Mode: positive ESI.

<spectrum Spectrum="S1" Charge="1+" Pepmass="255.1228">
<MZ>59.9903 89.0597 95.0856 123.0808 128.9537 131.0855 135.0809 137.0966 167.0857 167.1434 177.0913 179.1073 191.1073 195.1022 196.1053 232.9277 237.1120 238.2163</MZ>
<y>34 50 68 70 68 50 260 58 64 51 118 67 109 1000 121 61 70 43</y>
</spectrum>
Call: C13H19O5+; most likely C13H18O5 as [M+H]+. No structure assigned. Confidence 0.96. Eluted at 3.6 min.
Fragment ions: 237.1120 = C13H17O4+ (loss of H2O); 195.1022 = C11H15O3+ (loss of C2H4O2); 191.1073 = C12H15O2+ (loss of CH2O2 + H2O); 179.1073 = C11H15O2+ (loss of C2H4O3); 177.0913 = C11H13O2+ (loss of C2H6O3); 167.1434 = C11H19O+ (loss of C2O4); 137.0966 = C9H13O+; 135.0809 = C9H11O+; 131.0855 = C10H11+; 123.0808 = C8H11O+; 95.0856 = C7H11+; 89.0597 = C4H9O2+
Ranked candidates for C13H18O5 [M+H]+: 3,4-dimethyl-5-carboxyethyl-2-furanbutanoic acid, Cc1c(CCCC(=O)O)oc(CCC(=O)O)c1C, p=0.49; 4-methyl-5-carboxyethyl-2-furanpentanoic acid, Cc1cc(CCCCC(=O)O)oc1CCC(=O)O, p=0.11; other, p=0.40

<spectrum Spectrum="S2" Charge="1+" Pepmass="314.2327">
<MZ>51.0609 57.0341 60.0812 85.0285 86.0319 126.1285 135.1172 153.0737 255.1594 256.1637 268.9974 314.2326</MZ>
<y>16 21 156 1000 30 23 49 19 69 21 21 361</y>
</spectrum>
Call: Fragments are those of a acylcarnitine. Mass fits CAR 10:1, C17H31NO4, as [M+H]+. Eluted at 3.8 min.
Fragment ions: 314.2326 = C17H32NO4+ precursor; 255.1594 = C14H23O4+ (loss of C3H9N); 135.1172 = C10H15+; 85.0285 = C4H5O2+; 60.0812 = C3H10N+

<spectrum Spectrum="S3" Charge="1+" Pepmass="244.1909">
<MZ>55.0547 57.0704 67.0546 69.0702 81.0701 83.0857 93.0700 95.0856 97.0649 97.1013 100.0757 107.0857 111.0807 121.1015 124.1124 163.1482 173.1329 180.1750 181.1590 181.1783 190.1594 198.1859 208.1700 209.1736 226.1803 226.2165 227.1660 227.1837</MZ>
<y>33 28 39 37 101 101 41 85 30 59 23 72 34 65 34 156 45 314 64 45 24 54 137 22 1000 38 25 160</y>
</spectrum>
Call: C13H26NO3+; most likely C13H25NO3 as [M+H]+. No structure assigned. Likely class: Fatty Acyls. Confidence 0.98. Eluted at 3.8 min.
Fragment ions: 226.1803 = C13H24NO2+ (loss of H2O); 208.1700 = C13H22NO+ (loss of 2 H2O); 198.1859 = C12H24NO+ (loss of CH2O2); 181.1590 = C12H21O+ (loss of CH5NO2); 180.1750 = C12H22N+ (loss of CH2O2 + H2O); 173.1329 = C13H17+ (loss of H9NO3); 163.1482 = C12H19+ (loss of CH7NO3); 121.1015 = C9H13+; 107.0857 = C8H11+; 97.1013 = C7H13+; 95.0856 = C7H11+; 93.0700 = C7H9+; 83.0857 = C6H11+; 81.0701 = C6H9+
Ranked candidates for C13H25NO3 [M+H]+: 13-amino-13-oxotridecanoic acid, NC(=O)CCCCCCCCCCCC(=O)O (in silico), p=0.21; other, p=0.79

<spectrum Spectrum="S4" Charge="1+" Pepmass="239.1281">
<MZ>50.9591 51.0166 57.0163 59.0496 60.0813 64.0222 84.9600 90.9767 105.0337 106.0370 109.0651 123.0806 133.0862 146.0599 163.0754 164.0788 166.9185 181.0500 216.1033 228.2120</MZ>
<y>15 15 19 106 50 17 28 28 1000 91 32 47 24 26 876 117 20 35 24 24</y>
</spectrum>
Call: C13H19O4+; most likely C13H18O4 as [M+H]+. No structure assigned. Confidence 0.96. Eluted at 3.8 min.
Fragment ions: 163.0754 = C10H11O2+ (loss of C3H8O2); 123.0806 = C8H11O+; 105.0337 = C7H5O+; 59.0496 = C3H7O+
Ranked candidates for C13H18O4 [M+H]+: 2-[2-(2-methoxyethoxy)ethoxy]-1-phenylethanone, COCCOCCOCC(=O)c1ccccc1, p=0.14; 1-(2-hydroxypropoxy)propan-2-yl benzoate, CC(O)COCC(C)OC(=O)c1ccccc1, p=0.09; other, p=0.77

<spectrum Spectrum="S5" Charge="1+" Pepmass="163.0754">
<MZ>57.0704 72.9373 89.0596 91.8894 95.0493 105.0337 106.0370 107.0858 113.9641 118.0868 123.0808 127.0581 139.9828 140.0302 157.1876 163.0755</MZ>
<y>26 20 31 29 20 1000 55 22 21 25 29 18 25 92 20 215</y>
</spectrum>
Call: Composition C10H11O2+; not identified further. Possibly formed in the source. Confidence 1.00. Eluted at 3.8 min.
Fragment ions: 163.0755 = C10H11O2+ precursor; 105.0337 = C7H5O+ (loss of C3H6O)

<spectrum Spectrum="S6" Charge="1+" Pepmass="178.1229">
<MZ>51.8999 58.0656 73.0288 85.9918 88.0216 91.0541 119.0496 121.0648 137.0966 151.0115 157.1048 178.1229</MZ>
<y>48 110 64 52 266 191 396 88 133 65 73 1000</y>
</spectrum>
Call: Composition C11H16NO+; not identified further. Confidence 0.99. Eluted at 3.8 min.
Fragment ions: 178.1229 = C11H16NO+ precursor; 137.0966 = C9H13O+ (loss of C2H3N); 121.0648 = C8H9O+ (loss of C3H7N); 119.0496 = C8H7O+ (loss of C3H9N); 91.0541 = C7H7+ (loss of C4H9NO); 58.0656 = C3H8N+

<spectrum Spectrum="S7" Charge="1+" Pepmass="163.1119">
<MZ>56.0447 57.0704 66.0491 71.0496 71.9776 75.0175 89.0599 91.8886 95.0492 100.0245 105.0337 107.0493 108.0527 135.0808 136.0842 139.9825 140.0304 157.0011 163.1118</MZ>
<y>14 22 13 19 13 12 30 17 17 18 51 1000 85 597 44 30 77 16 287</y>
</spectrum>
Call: Composition C11H15O+; not identified further. Confidence 1.00. Eluted at 3.9 min.
Fragment ions: 163.1118 = C11H15O+ precursor; 135.0808 = C9H11O+ (loss of C2H4); 107.0493 = C7H7O+ (loss of C4H8); 105.0337 = C7H5O+ (loss of C4H10)
Ranked candidates for C11H16O2 [M+H-H2O]+: 1-(4-ethoxyphenyl)propan-1-ol, CCOc1ccc(C(O)CC)cc1, p=0.18; other, p=0.82

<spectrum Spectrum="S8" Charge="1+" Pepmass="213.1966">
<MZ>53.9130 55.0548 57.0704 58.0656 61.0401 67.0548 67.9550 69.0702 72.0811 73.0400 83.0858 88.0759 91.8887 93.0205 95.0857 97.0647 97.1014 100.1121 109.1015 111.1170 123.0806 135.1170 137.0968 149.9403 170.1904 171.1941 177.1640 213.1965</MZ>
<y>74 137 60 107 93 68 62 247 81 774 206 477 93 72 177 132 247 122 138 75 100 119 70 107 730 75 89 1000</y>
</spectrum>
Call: C12H25N2O+; most likely C12H24N2O as [M+H]+. No structure assigned. Confidence 0.91. Eluted at 3.9 min.
Fragment ions: 213.1965 = C12H25N2O+ precursor; 170.1904 = C11H24N+ (loss of HNCO); 135.1170 = C10H15+ (loss of C2H10N2O); 111.1170 = C8H15+; 109.1015 = C8H13+; 100.1121 = C6H14N+; 97.1014 = C7H13+; 97.0647 = C6H9O+; 95.0857 = C7H11+; 88.0759 = C4H10NO+; 83.0858 = C6H11+; 73.0400 = C2H5N2O+; 72.0811 = C4H10N+; 69.0702 = C5H9+; 67.0548 = C5H7+; 58.0656 = C3H8N+; 57.0704 = C4H9+; 55.0548 = C4H7+
Ranked candidates for C12H24N2O [M+H]+: C=CCCCCCCCCCNC(N)=O (in silico), p=0.20; 5-nonyl-4,5-dihydro-1,3-oxazol-2-amine, CCCCCCCCCC1CN=C(N)O1, p=0.05; other, p=0.75

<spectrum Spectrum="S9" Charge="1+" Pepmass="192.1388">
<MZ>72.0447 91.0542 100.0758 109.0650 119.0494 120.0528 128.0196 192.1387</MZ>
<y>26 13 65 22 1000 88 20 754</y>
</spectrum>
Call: Composition C12H18NO+; not identified further. Likely class: Benzene and substituted derivatives. Confidence 1.00. Eluted at 3.9 min.
Fragment ions: 192.1387 = C12H18NO+ precursor; 119.0494 = C8H7O+ (loss of C4H11N); 100.0758 = C5H10NO+ (loss of C7H8)

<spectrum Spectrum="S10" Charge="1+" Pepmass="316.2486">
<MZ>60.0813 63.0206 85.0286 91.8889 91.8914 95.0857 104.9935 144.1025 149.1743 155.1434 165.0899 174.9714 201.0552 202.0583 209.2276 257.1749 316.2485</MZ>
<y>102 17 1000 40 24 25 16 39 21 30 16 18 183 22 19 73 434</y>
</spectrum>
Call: C17H33NO4, seen as [M+H]+: CAR 10:0. Class: acylcarnitine. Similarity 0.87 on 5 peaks. Eluted at 4.0 min.
Fragment ions: 316.2485 = C17H34NO4+ precursor; 257.1749 = C14H25O4+ (loss of C3H9N); 155.1434 = C10H19O+; 144.1025 = C7H14NO2+; 95.0857 = C7H11+; 85.0286 = C4H5O2+; 60.0813 = C3H10N+

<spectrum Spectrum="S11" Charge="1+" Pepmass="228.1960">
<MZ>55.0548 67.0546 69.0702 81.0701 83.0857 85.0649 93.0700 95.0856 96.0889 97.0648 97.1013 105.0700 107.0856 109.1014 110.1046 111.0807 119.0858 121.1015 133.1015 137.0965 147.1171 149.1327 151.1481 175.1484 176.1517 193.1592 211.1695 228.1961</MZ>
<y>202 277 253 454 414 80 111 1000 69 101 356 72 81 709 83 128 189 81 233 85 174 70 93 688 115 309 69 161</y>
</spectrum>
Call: Composition C13H26NO2+; not identified further. Likely class: Fatty Acyls. Confidence 1.00. Eluted at 4.2 min.
Fragment ions: 228.1961 = C13H26NO2+ precursor; 211.1695 = C13H23O2+ (loss of NH3); 193.1592 = C13H21O+ (loss of H2O + NH3); 175.1484 = C13H19+ (loss of 2 H2O + NH3); 151.1481 = C11H19+ (loss of C2H7NO2); 149.1327 = C11H17+ (loss of C2H9NO2); 147.1171 = C11H15+ (loss of C2H11NO2); 133.1015 = C10H13+ (loss of C3H13NO2); 121.1015 = C9H13+; 119.0858 = C9H11+; 111.0807 = C7H11O+; 109.1014 = C8H13+; 107.0856 = C8H11+; 105.0700 = C8H9+; 97.1013 = C7H13+; 97.0648 = C6H9O+; 95.0856 = C7H11+; 93.0700 = C7H9+; 85.0649 = C5H9O+; 83.0857 = C6H11+; 81.0701 = C6H9+; 69.0702 = C5H9+; 67.0546 = C5H7+; 55.0548 = C4H7+

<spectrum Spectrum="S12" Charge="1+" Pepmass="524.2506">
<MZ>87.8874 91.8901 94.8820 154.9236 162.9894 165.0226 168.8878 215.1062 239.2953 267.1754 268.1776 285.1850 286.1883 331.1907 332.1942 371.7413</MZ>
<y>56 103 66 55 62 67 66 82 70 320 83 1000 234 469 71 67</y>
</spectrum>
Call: Not annotated. Eluted at 4.2 min.

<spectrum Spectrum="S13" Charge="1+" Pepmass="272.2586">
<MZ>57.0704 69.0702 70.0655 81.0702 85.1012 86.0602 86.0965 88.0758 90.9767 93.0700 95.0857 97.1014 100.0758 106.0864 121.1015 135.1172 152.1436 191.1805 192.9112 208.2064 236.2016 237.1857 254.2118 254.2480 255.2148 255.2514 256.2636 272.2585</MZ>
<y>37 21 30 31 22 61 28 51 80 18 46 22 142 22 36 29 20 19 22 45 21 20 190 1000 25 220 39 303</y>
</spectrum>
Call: C16H34NO2+; most likely C16H33NO2 as [M+H]+. No structure assigned. Confidence 0.77. Eluted at 4.3 min.
Fragment ions: 272.2585 = C16H34NO2+ precursor; 254.2480 = C16H32NO+ (loss of H2O); 208.2064 = C14H26N+ (loss of C2H8O2); 100.0758 = C5H10NO+; 95.0857 = C7H11+; 88.0758 = C4H10NO+; 86.0602 = C4H8NO+
Ranked candidates for C16H33NO2 [M+H]+: CCCCCCCCCCCCN1CCOC(O)C1 (in silico), p=0.11; other, p=0.89

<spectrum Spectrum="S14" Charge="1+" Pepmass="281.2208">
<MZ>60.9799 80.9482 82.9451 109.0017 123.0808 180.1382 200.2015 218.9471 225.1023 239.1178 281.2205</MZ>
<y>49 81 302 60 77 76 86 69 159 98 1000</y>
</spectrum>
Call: Not annotated. Eluted at 4.4 min.

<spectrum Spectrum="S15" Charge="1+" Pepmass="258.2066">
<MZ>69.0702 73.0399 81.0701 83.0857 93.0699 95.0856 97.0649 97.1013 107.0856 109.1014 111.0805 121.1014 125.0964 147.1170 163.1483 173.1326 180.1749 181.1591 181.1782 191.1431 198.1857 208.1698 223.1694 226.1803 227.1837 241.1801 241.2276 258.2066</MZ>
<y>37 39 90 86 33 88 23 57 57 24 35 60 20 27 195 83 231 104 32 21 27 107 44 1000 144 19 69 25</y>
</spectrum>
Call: C14H28NO3+; most likely C14H27NO3 as [M+H]+. No structure assigned. Likely class: Fatty Acyls. Confidence 0.97. Eluted at 4.4 min.
Fragment ions: 258.2066 = C14H28NO3+ precursor; 226.1803 = C13H24NO2+ (loss of CH4O); 223.1694 = C14H23O2+ (loss of H2O + NH3); 208.1698 = C13H22NO+ (loss of CH6O2); 181.1591 = C12H21O+ (loss of C2H7NO2); 180.1749 = C12H22N+ (loss of C2H6O3); 173.1326 = C13H17+ (loss of CH11NO3); 163.1483 = C12H19+ (loss of C2H9NO3); 121.1014 = C9H13+; 107.0856 = C8H11+; 97.1013 = C7H13+; 95.0856 = C7H11+; 83.0857 = C6H11+; 81.0701 = C6H9+
Ranked candidates for C14H27NO3 [M+H]+: COC(=O)CCCCCCCCCCCC(N)=O (in silico), p=0.09; 14-amino-14-oxotetradecanoic acid, NC(=O)CCCCCCCCCCCCC(=O)O (in silico), p=0.03; other, p=0.88

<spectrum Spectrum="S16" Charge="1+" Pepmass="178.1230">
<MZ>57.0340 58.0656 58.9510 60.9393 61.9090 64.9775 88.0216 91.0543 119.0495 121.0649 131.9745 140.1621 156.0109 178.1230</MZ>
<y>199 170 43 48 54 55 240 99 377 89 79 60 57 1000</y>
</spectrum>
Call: Composition C11H16NO+; not identified further. Confidence 0.99. Eluted at 4.5 min.
Fragment ions: 178.1230 = C11H16NO+ precursor; 121.0649 = C8H9O+ (loss of C3H7N); 119.0495 = C8H7O+ (loss of C3H9N); 91.0543 = C7H7+ (loss of C4H9NO); 58.0656 = C3H8N+; 57.0340 = C3H5O+
Ranked candidates for C11H16NO [M]+: (2-formylphenyl)methyl-trimethylazanium, C[N+](C)(C)Cc1ccccc1C=O, p=0.19; [(E)-2-(4-hydroxyphenyl)ethenyl]-trimethylazanium, C[N+](C)(C)C=Cc1ccc(O)cc1, p=0.09; (3-formylphenyl)methyl-trimethylazanium, C[N+](C)(C)Cc1cccc(C=O)c1, p=0.05; trimethyl(phenacyl)azanium, C[N+](C)(C)CC(=O)c1ccccc1, p=0.04; other, p=0.63

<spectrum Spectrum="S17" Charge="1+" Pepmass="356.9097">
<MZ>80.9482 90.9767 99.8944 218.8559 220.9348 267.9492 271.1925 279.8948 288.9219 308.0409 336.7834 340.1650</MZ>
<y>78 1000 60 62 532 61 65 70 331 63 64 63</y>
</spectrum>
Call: Not annotated. Eluted at 4.6 min.

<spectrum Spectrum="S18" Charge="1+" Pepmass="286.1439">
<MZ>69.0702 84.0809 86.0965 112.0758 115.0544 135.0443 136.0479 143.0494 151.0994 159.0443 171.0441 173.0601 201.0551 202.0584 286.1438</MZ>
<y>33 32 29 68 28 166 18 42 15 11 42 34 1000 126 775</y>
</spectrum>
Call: Piperine, C17H19NO3, [M+H]+, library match (level 2). SMILES O=C(C=CC=Cc1ccc2c(c1)OCO2)N1CCCCC1. Compound class: Alkaloids and derivatives. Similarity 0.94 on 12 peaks. Eluted at 4.6 min.
Fragment ions: 286.1438 = C17H20NO3+ precursor; 201.0551 = C12H9O3+ (*C(=O)C=CC=Cc1ccc2c(c1)OCO2); 173.0601 = C11H9O2+ (*C=CC=Cc1ccc2c(c1)OCO2); 171.0441 = C11H7O2+; 159.0443 = C10H7O2+; 143.0494 = C10H7O+; 135.0443 = C8H7O2+; 115.0544 = C9H7+; 112.0758 = C6H10NO+ (*C(=O)N1CCCCC1); 86.0965 = C5H12N+ (*N1CCCCC1); 84.0809 = C5H10N+ tetrahydropyridinium (piperidine type); 69.0702 = C5H9+

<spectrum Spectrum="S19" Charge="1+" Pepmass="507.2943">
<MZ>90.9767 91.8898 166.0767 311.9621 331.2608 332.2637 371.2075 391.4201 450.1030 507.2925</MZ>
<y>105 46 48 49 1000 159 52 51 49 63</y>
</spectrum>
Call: Not annotated. Eluted at 4.7 min.

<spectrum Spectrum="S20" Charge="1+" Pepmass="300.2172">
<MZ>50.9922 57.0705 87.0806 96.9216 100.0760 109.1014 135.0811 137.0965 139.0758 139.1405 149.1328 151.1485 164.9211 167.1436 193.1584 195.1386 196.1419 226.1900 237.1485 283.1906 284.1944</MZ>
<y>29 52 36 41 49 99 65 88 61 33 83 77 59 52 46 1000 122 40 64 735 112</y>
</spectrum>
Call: Composition C16H30NO4+; not identified further. Confidence 1.00. Eluted at 5.2 min.
Fragment ions: 283.1906 = C16H27O4+ (loss of NH3); 237.1485 = C14H21O3+ (loss of C2H9NO); 195.1386 = C12H19O2+; 193.1584 = C13H21O+; 167.1436 = C11H19O+; 151.1485 = C11H19+; 149.1328 = C11H17+; 139.0758 = C8H11O2+; 137.0965 = C9H13O+; 135.0811 = C9H11O+; 109.1014 = C8H13+; 57.0705 = C4H9+
